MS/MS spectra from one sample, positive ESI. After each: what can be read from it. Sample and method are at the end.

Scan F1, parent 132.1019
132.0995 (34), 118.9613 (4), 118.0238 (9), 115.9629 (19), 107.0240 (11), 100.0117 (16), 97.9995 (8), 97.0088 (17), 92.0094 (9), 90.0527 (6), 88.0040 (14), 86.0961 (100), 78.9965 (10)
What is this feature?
C6H14NO2+; most likely C6H13NO2 as [M+H]+. No structure assigned. Likely class: Carboxylic acids and derivatives. Elutes at 8.7 min.
Possible structures for C6H13NO2 [M+H]+ (probability): Leucine, CC(C)CC(N)C(=O)O: 0.50; Isoleucine, CCC(C)C(N)C(=O)O: 0.07; none of these: 0.43
Annotated peaks: m/z 86.0961 C5H12N+ (CH2O2 lost)

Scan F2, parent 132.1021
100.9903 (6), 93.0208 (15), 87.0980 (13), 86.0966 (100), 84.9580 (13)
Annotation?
C6H14NO2+; most likely C6H13NO2 as [M+H]+. No structure assigned. Elutes at 0.8 min.
Possible structures for C6H13NO2 [M+H]+ (probability): Leucine, CC(C)CC(N)C(=O)O: 0.26; Isoleucine, CCC(C)C(N)C(=O)O: 0.04; none of these: 0.70
Annotated peaks: m/z 86.0966 C5H12N+ (CH2O2 lost)

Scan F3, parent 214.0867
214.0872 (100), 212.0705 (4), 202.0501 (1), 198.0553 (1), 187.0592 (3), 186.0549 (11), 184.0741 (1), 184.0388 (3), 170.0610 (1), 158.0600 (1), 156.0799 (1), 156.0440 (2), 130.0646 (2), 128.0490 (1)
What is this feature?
Composition C13H12NO2+; not identified further. Elutes at 2.6 min.
Annotated peaks: m/z 128.0490 C9H6N+ (C4H6O2 lost); m/z 130.0646 C9H8N+ (C4H4O2 lost); m/z 156.0440 C10H6NO+ (C3H6O lost); m/z 156.0799 C11H10N+ (C2H2O2 lost); m/z 158.0600 C10H8NO+ (C3H4O lost); m/z 170.0610 C11H8NO+ (C2H4O lost); m/z 184.0388 C11H6NO2+ (C2H6 lost); m/z 186.0549 C11H8NO2+ (C2H4 lost); m/z 198.0553 C12H8NO2+ (CH4 lost); m/z 214.0872 C13H12NO2+ (precursor)

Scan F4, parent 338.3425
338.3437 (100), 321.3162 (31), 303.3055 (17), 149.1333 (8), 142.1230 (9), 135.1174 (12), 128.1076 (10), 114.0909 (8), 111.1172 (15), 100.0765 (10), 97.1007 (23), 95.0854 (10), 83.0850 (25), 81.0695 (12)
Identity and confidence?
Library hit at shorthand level: FA 22:1 amide | C22H43NO | [M+H]+. Elutes at 8.1 min.
Annotated peaks: m/z 81.0695 C6H9+; m/z 83.0850 C6H11+; m/z 95.0854 C7H11+; m/z 97.1007 C7H13+; m/z 100.0765 C5H10NO+; m/z 111.1172 C8H15+; m/z 114.0909 C6H12NO+; m/z 128.1076 C7H14NO+; m/z 135.1174 C10H15+; m/z 142.1230 C8H16NO+; m/z 149.1333 C11H17+; m/z 303.3055 C22H39+ (H2O + NH3 lost); m/z 321.3162 C22H41O+ (NH3 lost); m/z 338.3437 C22H44NO+ (precursor)

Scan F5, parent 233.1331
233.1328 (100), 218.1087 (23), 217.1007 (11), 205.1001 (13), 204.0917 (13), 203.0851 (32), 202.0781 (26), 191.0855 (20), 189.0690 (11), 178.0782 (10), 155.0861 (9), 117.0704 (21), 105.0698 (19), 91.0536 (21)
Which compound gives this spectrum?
Composition C18H17+; not identified further. Elutes at 3.4 min.
Annotated peaks: m/z 91.0536 C7H7+; m/z 105.0698 C8H9+; m/z 117.0704 C9H9+; m/z 155.0861 C12H11+ (C6H6 lost); m/z 178.0782 C14H10+•; m/z 189.0690 C15H9+ (C3H8 lost); m/z 191.0855 C15H11+ (C3H6 lost); m/z 203.0851 C16H11+ (C2H6 lost); m/z 205.1001 C16H13+ (C2H4 lost); m/z 217.1007 C17H13+ (CH4 lost); m/z 218.1087 C17H14+•; m/z 233.1328 C18H17+ (precursor)

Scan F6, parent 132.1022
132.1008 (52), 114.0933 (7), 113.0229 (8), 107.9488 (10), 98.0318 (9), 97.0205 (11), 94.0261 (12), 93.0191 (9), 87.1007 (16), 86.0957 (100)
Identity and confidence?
C6H14NO2+; most likely C6H13NO2 as [M+H]+. No structure assigned. Elutes at 2.4 min.
Possible structures for C6H13NO2 [M+H]+ (probability): Isoleucine, CCC(C)C(N)C(=O)O: 0.15; Leucine, CC(C)CC(N)C(=O)O: 0.04; none of these: 0.81
Annotated peaks: m/z 86.0957 C5H12N+ (CH2O2 lost); m/z 132.1008 C6H14NO2+ (precursor)

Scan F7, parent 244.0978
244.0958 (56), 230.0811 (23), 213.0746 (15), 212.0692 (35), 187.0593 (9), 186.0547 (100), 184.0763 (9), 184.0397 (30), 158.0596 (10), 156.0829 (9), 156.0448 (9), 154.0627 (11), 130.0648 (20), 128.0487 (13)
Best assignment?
Composition C14H14NO3+; not identified further. Elutes at 2.7 min.
Annotated peaks: m/z 128.0487 C9H6N+; m/z 130.0648 C9H8N+; m/z 154.0627 C8H10O3+•; m/z 156.0448 C10H6NO+ (C4H8O2 lost); m/z 158.0596 C10H8NO+ (C4H6O2 lost); m/z 184.0397 C11H6NO2+ (C3H8O lost); m/z 184.0763 C12H10NO+ (C2H4O2 lost); m/z 186.0547 C11H8NO2+ (C3H6O lost); m/z 230.0811 C13H12NO3+ (CH2 lost); m/z 244.0958 C14H14NO3+ (precursor)

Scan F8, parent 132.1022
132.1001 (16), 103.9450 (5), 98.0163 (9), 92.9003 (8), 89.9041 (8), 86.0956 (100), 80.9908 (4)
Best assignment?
C6H14NO2+; most likely C6H13NO2 as [M+H]+. No structure assigned. Elutes at 4.4 min.
Possible structures for C6H13NO2 [M+H]+ (probability): Leucine, CC(C)CC(N)C(=O)O: 0.50; Isoleucine, CCC(C)C(N)C(=O)O: 0.07; none of these: 0.43
Annotated peaks: m/z 86.0956 C5H12N+ (CH2O2 lost)

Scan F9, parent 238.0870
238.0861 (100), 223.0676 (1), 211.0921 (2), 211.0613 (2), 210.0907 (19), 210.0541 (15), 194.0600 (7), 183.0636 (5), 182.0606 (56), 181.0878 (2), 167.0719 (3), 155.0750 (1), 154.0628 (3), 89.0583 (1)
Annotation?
Composition C15H12NO2+; not identified further. Elutes at 2.6 min.
Annotated peaks: m/z 182.0606 C12H8NO+ (C3H4O lost); m/z 194.0600 C13H8NO+ (C2H4O lost); m/z 210.0541 C13H8NO2+ (C2H4 lost); m/z 210.0907 C14H12NO+ (CO lost); m/z 238.0861 C15H12NO2+ (precursor)

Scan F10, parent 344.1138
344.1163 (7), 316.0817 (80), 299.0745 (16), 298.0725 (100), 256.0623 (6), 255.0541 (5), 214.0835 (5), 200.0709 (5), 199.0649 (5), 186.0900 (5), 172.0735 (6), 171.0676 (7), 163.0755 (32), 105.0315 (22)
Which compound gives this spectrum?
C18H18NO6+; most likely C18H17NO6 as [M+H]+. No structure assigned. Elutes at 3.2 min.
Annotated peaks: m/z 163.0755 C10H11O2+; m/z 200.0709 C12H10NO2+; m/z 298.0725 C16H12NO5+ (C2H6O lost); m/z 316.0817 C16H14NO6+ (C2H4 lost); m/z 344.1163 C18H18NO6+ (precursor)

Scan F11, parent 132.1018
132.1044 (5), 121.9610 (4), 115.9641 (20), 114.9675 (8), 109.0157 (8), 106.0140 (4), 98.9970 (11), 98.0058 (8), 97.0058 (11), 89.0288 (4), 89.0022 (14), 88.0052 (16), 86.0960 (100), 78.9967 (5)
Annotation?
C6H14NO2+; most likely C6H13NO2 as [M+H]+. No structure assigned. Elutes at 9.3 min.
Possible structures for C6H13NO2 [M+H]+ (probability): Leucine, CC(C)CC(N)C(=O)O: 0.13; Isoleucine, CCC(C)C(N)C(=O)O: 0.06; Norleucine, CCCCC(N)C(=O)O: 0.04; none of these: 0.77
Annotated peaks: m/z 86.0960 C5H12N+ (CH2O2 lost)

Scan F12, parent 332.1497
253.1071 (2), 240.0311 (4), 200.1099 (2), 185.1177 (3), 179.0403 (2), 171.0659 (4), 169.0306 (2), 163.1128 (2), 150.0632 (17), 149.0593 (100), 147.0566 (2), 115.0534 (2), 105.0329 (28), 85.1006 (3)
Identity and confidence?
Best structure, with high confidence: Diethylene glycol dibenzoate, O=C(OCCOCCOC(=O)c1ccccc1)c1ccccc1 (C18H18O5, [M+NH4]+). Elutes at 3.0 min.
Possible structures for C18H18O5 [M+NH4]+ (probability): Diethylene glycol dibenzoate, O=C(OCCOCCOC(=O)c1ccccc1)c1ccccc1: 0.93; none of these: 0.07
Annotated peaks: m/z 105.0329 C7H5O+ benzoyl; m/z 149.0593 C9H9O2+ (*CCOC(=O)c1ccccc1); m/z 171.0659 C8H11O4+

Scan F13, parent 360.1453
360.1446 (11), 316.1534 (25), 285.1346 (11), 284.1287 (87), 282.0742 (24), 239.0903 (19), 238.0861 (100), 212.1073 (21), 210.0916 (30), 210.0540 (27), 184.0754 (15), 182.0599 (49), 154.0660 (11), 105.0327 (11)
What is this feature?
C19H22NO6+; most likely C19H21NO6 as [M+H]+. No structure assigned. Elutes at 2.8 min.
Annotated peaks: m/z 105.0327 C7H5O+; m/z 154.0660 C11H8N+; m/z 182.0599 C12H8NO+; m/z 184.0754 C12H10NO+; m/z 210.0540 C13H8NO2+; m/z 210.0916 C14H12NO+; m/z 212.1073 C14H14NO+; m/z 238.0861 C15H12NO2+; m/z 282.0742 C16H12NO4+ (C3H10O2 lost); m/z 284.1287 C17H18NO3+ (C2H4O3 lost); m/z 316.1534 C18H22NO4+ (CO2 lost); m/z 360.1446 C19H22NO6+ (precursor)

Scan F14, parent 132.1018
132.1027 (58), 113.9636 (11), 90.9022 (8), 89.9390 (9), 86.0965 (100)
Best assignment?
C6H14NO2+; most likely C6H13NO2 as [M+H]+. No structure assigned. Likely class: Carboxylic acids and derivatives. Elutes at 4.9 min.
Possible structures for C6H13NO2 [M+H]+ (probability): Leucine, CC(C)CC(N)C(=O)O: 0.48; Isoleucine, CCC(C)C(N)C(=O)O: 0.06; none of these: 0.46
Annotated peaks: m/z 86.0965 C5H12N+ (CH2O2 lost); m/z 132.1027 C6H14NO2+ (precursor)

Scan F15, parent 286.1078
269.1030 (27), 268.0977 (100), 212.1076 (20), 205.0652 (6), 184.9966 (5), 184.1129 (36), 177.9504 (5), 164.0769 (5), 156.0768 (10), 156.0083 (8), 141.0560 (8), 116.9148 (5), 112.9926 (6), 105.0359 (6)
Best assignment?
C16H16NO4+; most likely C16H15NO4 as [M+H]+. No structure assigned. Elutes at 3.9 min.
Possible structures for C16H15NO4 [M+H]+ (probability): Coumarin 343, O=C(O)c1cc2cc3c4c(c2oc1=O)CCCN4CCC3: 0.50; none of these: 0.50
Annotated peaks: m/z 184.1129 C13H14N+; m/z 205.0652 C15H9O+ (CH7NO3 lost); m/z 212.1076 C14H14NO+ (C2H2O3 lost); m/z 268.0977 C16H14NO3+ (H2O lost)

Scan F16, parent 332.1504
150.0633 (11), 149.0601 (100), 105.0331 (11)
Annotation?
Best structure, with high confidence: Diethylene glycol dibenzoate, O=C(OCCOCCOC(=O)c1ccccc1)c1ccccc1 (C18H18O5, [M+NH4]+). Likely class: Benzene and substituted derivatives. Elutes at 1.7 min.
Possible structures for C18H18O5 [M+NH4]+ (probability): Diethylene glycol dibenzoate, O=C(OCCOCCOC(=O)c1ccccc1)c1ccccc1: 0.97; none of these: 0.03
Annotated peaks: m/z 105.0331 C7H5O+ benzoyl; m/z 149.0601 C9H9O2+ (*CCOC(=O)c1ccccc1)

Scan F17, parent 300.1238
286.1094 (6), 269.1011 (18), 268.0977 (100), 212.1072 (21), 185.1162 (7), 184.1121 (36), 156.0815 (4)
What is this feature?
C17H18NO4+; most likely C17H17NO4 as [M+H]+. No structure assigned. Elutes at 3.9 min.
Possible structures for C17H17NO4 [M+H]+ (probability): COC(=O)c1cc2cc3c4c(c2oc1=O)CCCN4CCC3 (in silico): 0.20; none of these: 0.80
Annotated peaks: m/z 156.0815 C11H10N+; m/z 184.1121 C13H14N+; m/z 212.1072 C14H14NO+ (C3H4O3 lost); m/z 268.0977 C16H14NO3+ (CH4O lost)

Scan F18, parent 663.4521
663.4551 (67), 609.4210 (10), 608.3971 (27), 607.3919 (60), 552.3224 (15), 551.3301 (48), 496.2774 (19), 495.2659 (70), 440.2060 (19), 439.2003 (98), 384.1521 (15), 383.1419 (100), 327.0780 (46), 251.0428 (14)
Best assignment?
Level 3: C42H63O4P | [M+H]+ | Tris(2,4-di-tert-butylphenyl)phosphate or isomer | CC(C)(C)c1ccc(OP(=O)(Oc2ccc(C(C)(C)C)cc2C(C)(C)C)Oc2ccc(C(C)(C)C)cc2C(C)(C)C)c(C(C)(C)C)c1. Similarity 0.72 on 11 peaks. Elutes at 9.1 min.
Annotated peaks: m/z 327.0780 C18H16O4P+; m/z 383.1419 C22H24O4P+; m/z 439.2003 C26H32O4P+; m/z 495.2659 C30H40O4P+; m/z 551.3301 C34H48O4P+; m/z 607.3919 C38H56O4P+ (C4H8 lost); m/z 663.4551 C42H64O4P+ (precursor)

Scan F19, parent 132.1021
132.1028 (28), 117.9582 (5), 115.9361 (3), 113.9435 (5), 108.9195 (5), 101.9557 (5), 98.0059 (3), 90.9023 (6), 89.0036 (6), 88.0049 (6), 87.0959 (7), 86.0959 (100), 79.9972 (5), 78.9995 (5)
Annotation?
C6H14NO2+; most likely C6H13NO2 as [M+H]+. No structure assigned. Elutes at 6.4 min.
Possible structures for C6H13NO2 [M+H]+ (probability): Leucine, CC(C)CC(N)C(=O)O: 0.13; Isoleucine, CCC(C)C(N)C(=O)O: 0.06; Norleucine, CCCCC(N)C(=O)O: 0.04; none of these: 0.77
Annotated peaks: m/z 86.0959 C5H12N+ (CH2O2 lost); m/z 132.1028 C6H14NO2+ (precursor)

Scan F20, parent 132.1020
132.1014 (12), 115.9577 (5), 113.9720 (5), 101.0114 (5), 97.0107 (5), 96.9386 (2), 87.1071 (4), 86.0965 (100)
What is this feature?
C6H14NO2+; most likely C6H13NO2 as [M+H]+. No structure assigned. Elutes at 6.6 min.
Possible structures for C6H13NO2 [M+H]+ (probability): Leucine, CC(C)CC(N)C(=O)O: 0.45; none of these: 0.55
Annotated peaks: m/z 86.0965 C5H12N+ (CH2O2 lost); m/z 132.1014 C6H14NO2+ (precursor)

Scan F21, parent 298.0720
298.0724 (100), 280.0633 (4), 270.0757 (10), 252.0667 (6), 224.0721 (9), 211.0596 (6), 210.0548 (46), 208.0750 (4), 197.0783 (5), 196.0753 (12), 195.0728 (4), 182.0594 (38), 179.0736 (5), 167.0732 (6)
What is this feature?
Composition C16H12NO5+; not identified further. Elutes at 2.5 min.
Annotated peaks: m/z 167.0732 C12H9N+•; m/z 179.0736 C13H9N+•; m/z 182.0594 C12H8NO+; m/z 196.0753 C13H10NO+; m/z 208.0750 C14H10NO+ (C2H2O4 lost); m/z 210.0548 C13H8NO2+ (C3H4O3 lost); m/z 252.0667 C15H10NO3+ (CH2O2 lost); m/z 270.0757 C15H12NO4+ (CO lost); m/z 298.0724 C16H12NO5+ (precursor)

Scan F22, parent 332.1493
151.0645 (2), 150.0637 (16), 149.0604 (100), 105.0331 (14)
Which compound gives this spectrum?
Best structure, with high confidence: Diethylene glycol dibenzoate, O=C(OCCOCCOC(=O)c1ccccc1)c1ccccc1 (C18H18O5, [M+NH4]+). Likely class: Benzene and substituted derivatives. Elutes at 2.2 min.
Possible structures for C18H18O5 [M+NH4]+ (probability): Diethylene glycol dibenzoate, O=C(OCCOCCOC(=O)c1ccccc1)c1ccccc1: 0.97; none of these: 0.03
Annotated peaks: m/z 105.0331 C7H5O+ benzoyl; m/z 149.0604 C9H9O2+ (*CCOC(=O)c1ccccc1)

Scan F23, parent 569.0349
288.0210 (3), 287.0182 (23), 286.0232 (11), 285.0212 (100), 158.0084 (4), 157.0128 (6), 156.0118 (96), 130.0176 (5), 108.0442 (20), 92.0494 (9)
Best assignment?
Composition C20H19Cl2N8O4S2+; not identified further. Elutes at 3.0 min.
Annotated peaks: m/z 92.0494 C6H6N+; m/z 108.0442 C6H6NO+; m/z 156.0118 C6H6NO2S+

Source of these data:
Acquired on: maXis
Run type: pooled QC
Title: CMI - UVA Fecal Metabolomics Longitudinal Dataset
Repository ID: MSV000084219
